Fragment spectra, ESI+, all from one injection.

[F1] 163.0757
vs, over 50% | 89.0392 [C7H5+ (C3H6O2 lost)]; 135.0443 [C8H7O2+ (C2H4 lost)]
s, 15 to 50% | 91.0559; 105.0454; 115.0542 [C9H7+ (CH4O2 lost)]; 117.0339 [C8H5O+ (C2H6O lost)]
m, 4 to 15% | 79.0556; 90.0434; 95.0504; 103.0563; 107.0497; 136.0491; 145.0310
w, up to 4% | 105.0694
Best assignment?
Ion formula C10H11O2+; adduct and structure open. (p = 0.99). tR 246 s.

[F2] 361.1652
vs, over 50% | 163.0392 [C9H7O3+]
s, 15 to 50% | 135.0445 [C8H7O2+]
m, 4 to 15% | 139.0393 [C7H7O3+]; 145.0285 [C9H5O2+]; 164.0424; 181.0498 [C9H9O4+]
w, up to 4% | 117.0331
Which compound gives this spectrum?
Ion formula C20H25O6+; adduct and structure open. (p = 0.97). tR 246 s.
Candidates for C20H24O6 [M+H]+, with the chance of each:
O=C(C=Cc1ccc(O)c(O)c1)OC1CCC2(C(=O)O)CCCCC2C1, p=0.36
not listed, p=0.64

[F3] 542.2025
vs, over 50% | 269.0810 [C16H13O4+]
s, 15 to 50% | 270.0841
m, 4 to 15% | 274.1304; 542.2021 [C28H32NO10+ (precursor)]
What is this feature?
Ion formula C28H32NO10+; adduct and structure open. Class: Isoflavonoids. (p = 0.99). tR 252 s.

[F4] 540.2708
vs, over 50% | 177.0545 [C10H9O3+]; 364.2240 [C19H30N3O4+]
s, 15 to 50% | 145.0279 [C9H5O2+]; 171.1500; 188.1763; 365.2278
m, 4 to 15% | 100.0764; 178.0593; 346.2092
w, up to 4% | 137.0616; 146.0319; 248.1258
Annotation?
Level 3: related to the [M+H]+ ion of Diferuloyl putrescine, COc1cc(C=CC(=O)NCCCCNC(=O)C=Cc2ccc(O)c(OC)c2)ccc1O, with +C5H9NO (+99.0684 Da). That gives C29H37N3O7 ([M+H]+). Likely change: a valine-size residue added. Treat the relationship as a lead only. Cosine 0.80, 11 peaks. tR 265 s.

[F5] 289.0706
vs, over 50% | 153.0186 [C7H5O4+]
s, 15 to 50% | 135.0437 [C8H7O2+]; 163.0387 [C9H7O3+]
m, 4 to 15% | 117.0349; 123.0446 [C7H7O2+]; 145.0283 [C9H5O2+]; 154.0209; 287.0547; 289.0705 [C15H13O6+ (precursor)]
w, up to 4% | 111.0092
Annotation?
Eriodictyol, C15H12O6, [M+H]+, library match (level 2). SMILES O=C1CC(c2ccc(O)c(O)c2)Oc2cc(O)cc(O)c21 The spectrum does not separate it from O=C1c2cc(O)cc(O)c2OCC1c1ccc(O)c(O)c1. tR 269 s.

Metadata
Source given for the study: food fermentation metagenome
Instrument: maXis
Preparation in this study: Standard ethanol extraction of foods; C18 reversed-phase UHPLC on Bruker maXis Impact QTOF, positive polarity data-dependent MS/MS.
Sample metadata: method: C18 RP-UHPLC, positive mode, maXis Impact; material: plant; food item: relief tonics; extract: ethanol
Title: GFOP - Food - Plate6 chocolate tea egg
Accession: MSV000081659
